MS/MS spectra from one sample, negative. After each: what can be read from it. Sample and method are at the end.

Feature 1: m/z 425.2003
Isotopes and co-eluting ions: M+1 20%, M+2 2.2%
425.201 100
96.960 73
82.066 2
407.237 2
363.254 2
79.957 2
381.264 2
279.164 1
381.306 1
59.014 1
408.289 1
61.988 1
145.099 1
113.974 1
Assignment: C22H33O6S-; most likely C22H34O6S as [M-H]-. No structure assigned. RT = 12.0 min CE 30.
Peak assignments: 96.960 HO4S-; 425.201 C22H33O6S- (precursor)

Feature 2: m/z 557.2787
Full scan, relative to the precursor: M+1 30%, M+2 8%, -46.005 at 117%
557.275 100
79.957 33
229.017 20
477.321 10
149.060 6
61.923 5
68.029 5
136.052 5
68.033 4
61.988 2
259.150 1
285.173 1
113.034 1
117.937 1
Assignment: The ion is C28H45O9S-. This ion alone may not settle the call. RT = 12.0 min CE 30.
Peak assignments: 136.052 C8H8O2-•; 149.060 C9H9O2-; 229.017 C9H9O5S-; 477.321 C28H45O6- (SO3 lost); 557.275 C28H45O9S- (precursor)

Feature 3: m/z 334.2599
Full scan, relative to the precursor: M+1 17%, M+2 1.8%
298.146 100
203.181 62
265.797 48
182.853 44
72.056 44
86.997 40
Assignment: Unassigned. RT = 12.1 min CE 30.

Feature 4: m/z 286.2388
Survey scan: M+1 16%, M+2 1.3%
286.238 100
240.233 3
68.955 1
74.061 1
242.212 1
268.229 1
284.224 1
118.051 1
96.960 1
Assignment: The ion is C16H32NO3-. RT = 12.1 min CE 30.
Peak assignments: 74.061 C3H8NO-; 118.051 C4H8NO3-; 240.233 C15H30NO- (CH2O2 lost); 242.212 C14H28NO2- (C2H4O lost); 268.229 C16H30NO2- (H2O lost); 286.238 C16H32NO3- (precursor)

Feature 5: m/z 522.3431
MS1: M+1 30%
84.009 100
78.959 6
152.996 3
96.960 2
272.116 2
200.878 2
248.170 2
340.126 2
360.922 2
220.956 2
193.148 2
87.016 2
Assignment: Unassigned. RT = 12.1 min CE 30.

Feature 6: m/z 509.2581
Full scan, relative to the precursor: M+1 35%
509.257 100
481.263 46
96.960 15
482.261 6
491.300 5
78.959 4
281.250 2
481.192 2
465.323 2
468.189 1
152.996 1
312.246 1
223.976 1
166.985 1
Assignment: Not annotated. RT = 12.1 min CE 30.

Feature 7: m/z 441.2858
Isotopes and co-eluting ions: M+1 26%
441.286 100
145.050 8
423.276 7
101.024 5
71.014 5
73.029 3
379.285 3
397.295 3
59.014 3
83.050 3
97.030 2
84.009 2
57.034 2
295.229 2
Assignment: The ion is C24H41O7-. RT = 12.1 min CE 30.
Peak assignments: 57.034 C3H5O-; 59.014 C2H3O2-; 71.014 C3H3O2-; 73.029 C3H5O2-; 83.050 C5H7O-; 97.030 C5H5O2-; 101.024 C4H5O3-; 145.050 C6H9O4-; 295.229 C18H31O3-; 379.285 C23H39O4- (CH2O3 lost); 397.295 C23H41O5- (CO2 lost); 423.276 C24H39O6- (H2O lost); 441.286 C24H41O7- (precursor)

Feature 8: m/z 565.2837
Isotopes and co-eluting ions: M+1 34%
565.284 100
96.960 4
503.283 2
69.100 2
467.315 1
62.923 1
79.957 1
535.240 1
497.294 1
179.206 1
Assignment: No annotation. RT = 12.1 min CE 30.

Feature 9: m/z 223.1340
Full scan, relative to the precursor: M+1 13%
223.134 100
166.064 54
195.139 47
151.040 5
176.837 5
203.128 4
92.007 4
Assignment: C13H19O3-; most likely C13H20O3 as [M-H]-. No structure assigned. RT = 12.2 min CE 30.
Peak assignments: 151.040 C8H7O3- (C5H12 lost); 166.064 C9H10O3-•; 195.139 C12H19O2- (CO lost); 223.134 C13H19O3- (precursor)

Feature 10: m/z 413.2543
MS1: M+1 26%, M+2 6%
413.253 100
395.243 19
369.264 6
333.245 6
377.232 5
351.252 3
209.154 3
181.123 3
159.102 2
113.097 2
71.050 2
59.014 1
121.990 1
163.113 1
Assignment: C22H37O7-; most likely C22H38O7 as [M-H]-. No structure assigned. Likely class: Fatty Acyls. RT = 12.2 min CE 30.
Peak assignments: 59.014 C2H3O2-; 71.050 C4H7O-; 113.097 C7H13O-; 159.102 C8H15O3-; 163.113 C11H15O-; 181.123 C11H17O2-; 209.154 C13H21O2-; 369.264 C21H37O5- (CO2 lost); 377.232 C22H33O5- (2 H2O lost); 395.243 C22H35O6- (H2O lost); 413.253 C22H37O7- (precursor)

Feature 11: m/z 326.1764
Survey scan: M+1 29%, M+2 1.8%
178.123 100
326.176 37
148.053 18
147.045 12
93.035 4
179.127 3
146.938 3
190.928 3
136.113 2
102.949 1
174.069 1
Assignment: C20H24NO3-; most likely C20H25NO3 as [M-H]-. No structure assigned. RT = 12.2 min CE 30.
Possible structures for C20H25NO3 [M-H]- (probability): CCCC=CC=CC1CCC(=O)N1CCc1ccc(C(=O)O)cc1 0.16; CCC(C)=CC=CC1CCC(=O)N1CCc1ccc(C(=O)O)cc1 0.03; something else 0.81
Peak assignments: 147.045 C9H7O2-; 148.053 C9H8O2-•; 178.123 C11H16NO-; 326.176 C20H24NO3- (precursor)

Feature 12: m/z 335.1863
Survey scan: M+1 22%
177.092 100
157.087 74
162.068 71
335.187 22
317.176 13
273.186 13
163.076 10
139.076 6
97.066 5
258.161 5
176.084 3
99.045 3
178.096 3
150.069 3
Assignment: The ion is C19H27O5-. RT = 12.2 min CE 30.
Peak assignments: 97.066 C6H9O-; 139.076 C8H11O2-; 157.087 C8H13O3-; 162.068 C10H10O2-•; 163.076 C10H11O2-; 177.092 C11H13O2-; 273.186 C18H25O2- (CH2O3 lost); 317.176 C19H25O4- (H2O lost); 335.187 C19H27O5- (precursor)

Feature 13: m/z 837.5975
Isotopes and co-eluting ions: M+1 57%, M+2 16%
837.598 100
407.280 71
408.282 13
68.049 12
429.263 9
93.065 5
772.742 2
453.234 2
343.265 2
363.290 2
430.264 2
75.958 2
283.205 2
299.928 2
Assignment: No confident match or formula. RT = 12.2 min CE 30.

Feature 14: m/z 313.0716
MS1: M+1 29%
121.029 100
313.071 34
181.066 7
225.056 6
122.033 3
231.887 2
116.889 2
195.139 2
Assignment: C17H13O6-; most likely C17H14O6 as [M-H]-. No structure assigned. RT = 12.2 min CE 30.
Peak assignments: 121.029 C7H5O2-; 181.066 C13H9O-; 225.056 C14H9O3- (C3H4O3 lost); 313.071 C17H13O6- (precursor)

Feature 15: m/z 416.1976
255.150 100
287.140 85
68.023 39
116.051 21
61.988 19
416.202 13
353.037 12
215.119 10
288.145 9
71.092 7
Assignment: The ion is C25H26N3O3-. RT = 12.2 min CE 30.
Peak assignments: 116.051 C8H6N-; 215.119 C13H15N2O-; 255.150 C16H19N2O-; 287.140 C16H19N2O3-; 416.202 C25H26N3O3- (precursor)

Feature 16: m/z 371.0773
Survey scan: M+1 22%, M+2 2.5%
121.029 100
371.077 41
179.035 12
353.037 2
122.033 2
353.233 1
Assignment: C19H15O8-; most likely C19H16O8 as [M-H]-. No structure assigned. RT = 12.3 min CE 30.
Peak assignments: 121.029 C7H5O2-; 179.035 C9H7O4-; 371.077 C19H15O8- (precursor)

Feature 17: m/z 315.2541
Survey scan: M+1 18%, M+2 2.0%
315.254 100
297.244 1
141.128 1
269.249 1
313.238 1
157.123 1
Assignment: The ion is C18H35O4-. Likely class: Fatty Acyls. RT = 12.3 min CE 30.
Peak assignments: 141.128 C9H17O-; 157.123 C9H17O2-; 269.249 C17H33O2- (CH2O2 lost); 297.244 C18H33O3- (H2O lost); 315.254 C18H35O4- (precursor)

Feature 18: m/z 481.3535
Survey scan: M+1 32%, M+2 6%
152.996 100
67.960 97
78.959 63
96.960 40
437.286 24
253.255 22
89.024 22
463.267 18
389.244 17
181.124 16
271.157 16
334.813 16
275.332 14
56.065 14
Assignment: Unknown. RT = 12.3 min CE 30.

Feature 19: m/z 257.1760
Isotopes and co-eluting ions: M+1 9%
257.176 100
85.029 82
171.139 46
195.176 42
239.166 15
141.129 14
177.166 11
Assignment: The ion is C14H25O4-. RT = 12.3 min CE 30.
Peak assignments: 85.029 C4H5O2-; 141.129 C9H17O-; 171.139 C10H19O2- (C4H6O2 lost); 177.166 C13H21- (CH4O4 lost); 239.166 C14H23O3- (H2O lost); 257.176 C14H25O4- (precursor)

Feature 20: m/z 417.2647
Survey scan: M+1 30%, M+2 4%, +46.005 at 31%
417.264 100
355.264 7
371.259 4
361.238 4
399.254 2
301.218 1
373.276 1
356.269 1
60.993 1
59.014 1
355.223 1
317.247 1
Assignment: The ion is C25H37O5-. RT = 12.3 min CE 30.
Peak assignments: 59.014 C2H3O2-; 60.993 CHO3-; 301.218 C20H29O2-; 317.247 C21H33O2-; 355.264 C24H35O2- (CH2O3 lost); 361.238 C22H33O4- (C3H4O lost); 371.259 C24H35O3- (CH2O2 lost); 399.254 C25H35O4- (H2O lost); 417.264 C25H37O5- (precursor)

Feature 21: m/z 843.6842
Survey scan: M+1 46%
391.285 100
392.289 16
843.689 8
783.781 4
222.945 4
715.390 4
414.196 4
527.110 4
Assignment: Not annotated. RT = 12.3 min CE 30.

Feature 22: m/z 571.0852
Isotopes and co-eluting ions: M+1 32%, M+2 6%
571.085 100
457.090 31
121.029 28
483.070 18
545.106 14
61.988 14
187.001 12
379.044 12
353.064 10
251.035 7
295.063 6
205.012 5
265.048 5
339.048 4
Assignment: The ion is C28H20NaO12-. This ion alone may not settle the call. RT = 12.4 min CE 30.
Peak assignments: 121.029 C7H5O2-; 205.012 C8H6NaO5-; 265.048 C14H10NaO4-; 339.048 C16H12NaO7-; 353.064 C17H14NaO7-; 457.090 C24H18NaO8-; 483.070 C25H16NaO9- (C3H4O3 lost); 571.085 C28H20NaO12- (precursor)

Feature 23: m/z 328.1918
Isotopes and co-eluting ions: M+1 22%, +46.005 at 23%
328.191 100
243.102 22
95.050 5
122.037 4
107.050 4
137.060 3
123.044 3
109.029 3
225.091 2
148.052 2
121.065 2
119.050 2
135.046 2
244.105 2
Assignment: Tentative composition C20H26NO3-. RT = 12.4 min CE 30.
Peak assignments: 95.050 C6H7O-; 107.050 C7H7O-; 109.029 C6H5O2-; 119.050 C8H7O-; 121.065 C8H9O-; 122.037 C7H6O2-•; 123.044 C7H7O2-; 135.046 C8H7O2-; 137.060 C8H9O2-; 148.052 C9H8O2-•; 225.091 C15H13O2-; 243.102 C15H15O3- (C5H11N lost); 328.191 C20H26NO3- (precursor)

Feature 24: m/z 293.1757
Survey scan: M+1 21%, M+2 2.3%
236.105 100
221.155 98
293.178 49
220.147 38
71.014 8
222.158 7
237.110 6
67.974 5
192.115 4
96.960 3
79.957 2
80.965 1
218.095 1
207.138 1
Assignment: No annotation. RT = 12.4 min CE 30.

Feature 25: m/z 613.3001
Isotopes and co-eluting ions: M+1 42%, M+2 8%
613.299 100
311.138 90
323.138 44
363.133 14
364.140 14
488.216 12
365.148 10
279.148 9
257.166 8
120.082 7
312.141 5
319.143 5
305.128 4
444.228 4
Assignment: C33H42N4NaO6-; most likely C33H44N4O6 as [M+Na-2H]-. No structure assigned. Likely class: Tetrapyrroles and derivatives. This ion alone may not settle the call. RT = 12.4 min CE 30.
Peak assignments: 120.082 C8H10N-; 257.166 C16H21N2O-; 279.148 C16H20N2NaO-; 305.128 C17H18N2NaO2-; 311.138 C16H20N2NaO3-; 319.143 C18H20N2NaO2-; 323.138 C17H20N2NaO3-; 363.133 C19H20N2NaO4-; 364.140 C19H21N2NaO4-•; 365.148 C19H22N2NaO4-; 488.216 C26H31N3NaO5-; 613.299 C33H42N4NaO6- (precursor)

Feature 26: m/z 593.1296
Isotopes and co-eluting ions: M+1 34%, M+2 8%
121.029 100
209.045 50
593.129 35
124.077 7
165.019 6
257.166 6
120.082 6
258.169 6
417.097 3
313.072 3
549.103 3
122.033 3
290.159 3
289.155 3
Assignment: C30H25O13-; most likely C30H26O13 as [M-H]-. No structure assigned. RT = 12.4 min CE 30.
Possible structures for C30H26O13 [M-H]- (probability): O=C(O)c1ccc(C(=O)OCCOC(=O)c2ccc(C(=O)OCCOC(=O)c3ccc(C(=O)OCCO)cc3)cc2)cc1 0.29; something else 0.71
Peak assignments: 121.029 C7H5O2-; 165.019 C8H5O4-; 209.045 C10H9O5-; 593.129 C30H25O13- (precursor)

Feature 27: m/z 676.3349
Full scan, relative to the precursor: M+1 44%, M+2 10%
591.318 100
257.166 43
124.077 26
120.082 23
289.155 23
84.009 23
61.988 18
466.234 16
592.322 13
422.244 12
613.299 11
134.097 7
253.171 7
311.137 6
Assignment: Level 4: C34H45F3N5O6-. RT = 12.4 min CE 30.
Peak assignments: 84.009 C3H2NO2-; 120.082 C8H10N-; 124.077 C7H10NO-; 134.097 C9H12N-; 257.166 C16H21N2O-; 289.155 C16H21N2O3-; 422.244 C25H32N3O3-; 591.318 C33H43N4O6- (CH2F3N lost); 613.299 C33H40F3N4O4- (CH5NO2 lost)

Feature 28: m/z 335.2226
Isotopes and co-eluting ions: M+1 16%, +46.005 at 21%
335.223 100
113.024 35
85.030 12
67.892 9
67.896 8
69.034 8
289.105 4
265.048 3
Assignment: C20H31O4-; most likely C20H32O4 as [M-H]-. No structure assigned. RT = 12.4 min CE 30.
Possible structures for C20H32O4 [M-H]- (probability): CC(C)=CCCC(C)=CCCC(C)=CCOC(=O)CCCC(=O)O 0.12; something else 0.88
Peak assignments: 69.034 C4H5O-; 85.030 C4H5O2-; 113.024 C5H5O3-; 335.223 C20H31O4- (precursor)

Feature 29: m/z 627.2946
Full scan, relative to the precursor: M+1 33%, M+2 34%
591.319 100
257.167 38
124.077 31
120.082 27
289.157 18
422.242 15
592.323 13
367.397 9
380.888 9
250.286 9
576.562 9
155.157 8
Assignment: C33H44ClN4O6-; most likely C33H44N4O6 as [M+Cl]-. No structure assigned. RT = 12.4 min CE 30.
Possible structures for C33H44N4O6 [M+Cl]- (probability): CCC1=C(C)C(Cc2[nH]c(Cc3[nH]c(C=C4NC(=O)C(C)C4CC)c(C)c3CCC(=O)O)c(CCC(=O)O)c2C)NC1=O 0.24; CCC1=C(C)C(Cc2[nH]c(Cc3[nH]c(CC4NC(=O)C(CC)=C4C)c(C)c3CCC(=O)O)c(CCC(=O)O)c2C)NC1=O 0.04; something else 0.72
Peak assignments: 120.082 C8H10N-; 124.077 C7H10NO-; 257.167 C15H26ClO-; 422.242 C19H37ClN3O5-; 591.319 C33H43N4O6- (HCl lost)

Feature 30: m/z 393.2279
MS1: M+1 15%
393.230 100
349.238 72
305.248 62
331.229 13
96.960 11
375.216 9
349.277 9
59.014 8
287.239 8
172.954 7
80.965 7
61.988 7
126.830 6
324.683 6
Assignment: C22H33O6-; most likely C22H34O6 as [M-H]-. No structure assigned. RT = 12.4 min CE 30.
Possible structures for C22H34O6 [M-H]- (probability): CC(=CCCC(C)CCC(=O)O)CCC=C(CCC=C(C)CC(=O)O)C(=O)O 0.10; something else 0.90
Peak assignments: 59.014 C2H3O2-; 305.248 C20H33O2- (C2O4 lost); 349.238 C21H33O4- (CO2 lost); 375.216 C22H31O5- (H2O lost); 393.230 C22H33O6- (precursor)

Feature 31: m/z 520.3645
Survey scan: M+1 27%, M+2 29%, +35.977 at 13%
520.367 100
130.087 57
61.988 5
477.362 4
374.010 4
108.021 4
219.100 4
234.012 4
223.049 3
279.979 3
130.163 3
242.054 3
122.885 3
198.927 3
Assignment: Unknown. RT = 12.5 min CE 30.

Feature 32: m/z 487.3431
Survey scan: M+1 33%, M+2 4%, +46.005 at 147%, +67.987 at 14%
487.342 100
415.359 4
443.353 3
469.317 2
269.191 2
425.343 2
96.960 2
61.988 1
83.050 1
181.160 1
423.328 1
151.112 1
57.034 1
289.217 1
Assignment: The ion is C30H47O5-. RT = 12.5 min CE 30.
Peak assignments: 57.034 C3H5O-; 83.050 C5H7O-; 151.112 C10H15O-; 181.160 C12H21O-; 269.191 C19H25O-; 289.217 C19H29O2-; 415.359 C28H47O2- (C2O3 lost); 423.328 C29H43O2- (CH2O2 + H2O lost); 425.343 C29H45O2- (CH2O3 lost); 443.353 C29H47O3- (CO2 lost); 487.342 C30H47O5- (precursor)

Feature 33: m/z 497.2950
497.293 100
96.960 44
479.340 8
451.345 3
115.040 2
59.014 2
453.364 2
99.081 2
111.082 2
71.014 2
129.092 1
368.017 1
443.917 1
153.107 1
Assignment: C27H45O6S-; most likely C27H46O6S as [M-H]-. No structure assigned. Likely class: Steroids and steroid derivatives. RT = 12.5 min CE 30.
Possible structures for C27H46O6S [M-H]- (probability): CC(C)CCCC(CO)C1CCC2C3CC=C4C(O)C(OS(=O)(=O)O)CCC4(C)C3CCC12C 0.07; CC(C)CCCC(COS(=O)(=O)O)C1CCC2C3CC=C4C(O)C(O)CCC4(C)C3CCC12C 0.07; CC(C)C(CCC(C)C1CCC2C3C(O)CC4CC(=O)CCC4(C)C3CCC12C)OS(=O)(=O)O (in silico) 0.03; something else 0.83
Peak assignments: 59.014 C2H3O2-; 96.960 HO4S-; 115.040 C5H7O3-; 497.293 C27H45O6S- (precursor)

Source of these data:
Instrument: Thermo Scientific Q Exactive Plus
